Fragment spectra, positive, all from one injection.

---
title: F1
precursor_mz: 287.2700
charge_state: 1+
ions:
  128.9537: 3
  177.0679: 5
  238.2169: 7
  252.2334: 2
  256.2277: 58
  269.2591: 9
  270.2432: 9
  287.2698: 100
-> Ion C16H35N2O2+, likely [M+H]+ of C16H34N2O2; structure open. Eluted at 3.0 min.
Peak formulas, by exact mass: 287.2698 precursor | 270.2432 C16H32NO2+ (loss of NH3) | 269.2591 C16H33N2O+ (loss of H2O) | 256.2277 C15H30NO2+ (loss of CH5N) | 238.2169 C15H28NO+ (loss of CH7NO)

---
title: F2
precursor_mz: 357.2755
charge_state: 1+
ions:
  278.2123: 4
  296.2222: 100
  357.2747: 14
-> Ion formula probably C19H37N2O4+. Eluted at 3.3 min.
Peak formulas, by exact mass: 357.2747 precursor | 296.2222 C17H30NO3+ (loss of C2H7NO) | 278.2123 C17H28NO2+ (loss of C2H9NO2)

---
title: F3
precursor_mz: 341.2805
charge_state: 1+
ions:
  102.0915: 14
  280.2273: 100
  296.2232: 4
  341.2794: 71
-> Ion formula C19H37N2O3+; adduct and structure open. Eluted at 4.0 min.
Peak formulas, by exact mass: 341.2794 precursor | 296.2232 C17H30NO3+ (loss of C2H7N) | 280.2273 C17H30NO2+ (loss of C2H7NO) | 102.0915 C5H12NO+

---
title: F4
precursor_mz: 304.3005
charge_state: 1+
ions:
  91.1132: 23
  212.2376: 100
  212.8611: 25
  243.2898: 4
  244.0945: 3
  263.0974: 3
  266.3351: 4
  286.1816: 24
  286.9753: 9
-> Ion formula C21H38N+; adduct and structure open. Eluted at 6.2 min.
Peak formulas, by exact mass: 212.2376 C14H30N+ (loss of C7H8)

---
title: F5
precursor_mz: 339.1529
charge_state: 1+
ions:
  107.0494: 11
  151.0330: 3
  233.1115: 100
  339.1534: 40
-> Ion C20H23N2OS+, likely [M+H]+ of C20H22N2OS; structure open. Eluted at 8.9 min.
Peak formulas, by exact mass: 339.1534 precursor | 233.1115 C13H17N2S+ | 107.0494 C7H7O+

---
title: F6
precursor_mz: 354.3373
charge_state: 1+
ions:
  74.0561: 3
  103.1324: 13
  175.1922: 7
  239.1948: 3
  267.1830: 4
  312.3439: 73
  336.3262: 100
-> Ion formula C22H44NO2+; adduct and structure open. Eluted at 10.4 min.
Peak formulas, by exact mass: 336.3262 C22H42NO+ (loss of H2O)

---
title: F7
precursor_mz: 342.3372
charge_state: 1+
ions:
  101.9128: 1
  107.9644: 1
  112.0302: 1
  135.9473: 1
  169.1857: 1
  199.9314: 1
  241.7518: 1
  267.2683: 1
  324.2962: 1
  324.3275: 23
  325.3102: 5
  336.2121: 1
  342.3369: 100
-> Ion C21H44NO2+, likely [M+H]+ of C21H43NO2; structure open. Eluted at 11.4 min.
Peak formulas, by exact mass: 342.3369 precursor | 325.3102 C21H41O2+ (loss of NH3) | 324.3275 C21H42NO+ (loss of H2O) | 267.2683 C18H35O+ (loss of C3H9NO)

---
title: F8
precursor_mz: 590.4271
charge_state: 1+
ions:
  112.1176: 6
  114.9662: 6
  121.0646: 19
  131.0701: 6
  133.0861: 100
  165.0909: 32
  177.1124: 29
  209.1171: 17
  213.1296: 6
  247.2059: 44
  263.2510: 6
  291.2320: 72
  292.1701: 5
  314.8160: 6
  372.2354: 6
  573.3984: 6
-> Ion formula C31H60NO9+; adduct and structure open. Eluted at 14.7 min.
Peak formulas, by exact mass: 292.1701 C20H22NO+ | 291.2320 C19H31O2+ | 247.2059 C17H27O+ | 209.1171 C12H17O3+ | 165.0909 C10H13O2+ | 131.0701 C6H11O3+ | 121.0646 C8H9O+

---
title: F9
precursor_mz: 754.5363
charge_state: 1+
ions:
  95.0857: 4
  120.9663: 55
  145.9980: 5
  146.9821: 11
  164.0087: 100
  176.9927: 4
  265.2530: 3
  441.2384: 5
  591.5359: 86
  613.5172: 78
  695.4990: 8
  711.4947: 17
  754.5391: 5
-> Ion C40H78NNaO8P+, likely [M+Na]+ of C40H78NO8P; structure open. Likely class: Glycerophospholipids. Eluted at 21.8 min.
Peak formulas, by exact mass: 754.5391 precursor | 711.4947 C38H73NaO8P+ (loss of C2H5N) | 695.4990 C38H73NaO7P+ (loss of C2H5NO) | 613.5172 C38H70NaO4+ | 591.5359 C38H71O4+ | 441.2384 C21H39NaO6P+ | 164.0087 C2H8NNaO4P+ | 146.9821 C2H5NaO4P+ | 145.9980 C2H6NNaO3P+

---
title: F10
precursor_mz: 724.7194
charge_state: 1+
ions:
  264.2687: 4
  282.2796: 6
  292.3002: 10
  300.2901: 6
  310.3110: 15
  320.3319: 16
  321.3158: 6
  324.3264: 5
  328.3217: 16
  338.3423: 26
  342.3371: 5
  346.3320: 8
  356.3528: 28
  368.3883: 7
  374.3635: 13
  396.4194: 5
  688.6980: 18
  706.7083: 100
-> Ion C46H94NO4+, likely [M+H]+ of C46H93NO4; structure open. Likely class: Sphingolipids. Eluted at 26.4 min.
Peak formulas, by exact mass: 706.7083 C46H92NO3+ (loss of H2O) | 688.6980 C46H90NO2+ (loss of 2 H2O) | 396.4194 C26H54NO+ | 374.3635 C22H48NO3+ | 368.3883 C24H50NO+ | 356.3528 C22H46NO2+ | 346.3320 C20H44NO3+ | 342.3371 C21H44NO2+ | 338.3423 C22H44NO+ | 328.3217 C20H42NO2+ | 324.3264 C21H42NO+ | 321.3158 C22H41O+ | 320.3319 C22H42N+ | 310.3110 C20H40NO+ | 300.2901 C18H38NO2+ | 292.3002 C20H38N+ | 282.2796 C18H36NO+ | 264.2687 C18H34N+

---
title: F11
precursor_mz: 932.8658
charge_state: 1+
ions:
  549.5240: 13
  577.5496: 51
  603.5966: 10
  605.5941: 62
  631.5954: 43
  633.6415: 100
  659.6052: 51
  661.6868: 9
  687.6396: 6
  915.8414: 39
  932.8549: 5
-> Ion formula C59H114NO6+; adduct and structure open. Eluted at 29.1 min.
Peak formulas, by exact mass: 932.8549 precursor | 915.8414 C59H111O6+ (loss of NH3) | 661.6868 C45H89O2+ | 549.5240 C36H69O3+

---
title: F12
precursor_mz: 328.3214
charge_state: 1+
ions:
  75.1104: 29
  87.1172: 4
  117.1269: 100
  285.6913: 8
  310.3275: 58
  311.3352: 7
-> Ion formula C20H42NO2+; adduct and structure open. Eluted at 29.4 min.
Peak formulas, by exact mass: 117.1269 C7H17O+ | 87.1172 C6H15+

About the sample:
Sample origin: Homo sapiens
MS platform: LTQ Orbitrap Velos
Study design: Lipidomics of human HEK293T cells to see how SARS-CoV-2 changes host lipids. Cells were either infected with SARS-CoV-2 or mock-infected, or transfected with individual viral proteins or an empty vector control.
Sample metadata: treatment: viral protein NSP2 plasmid; time: 48 h; material: cells; strain: HEK293T
Study: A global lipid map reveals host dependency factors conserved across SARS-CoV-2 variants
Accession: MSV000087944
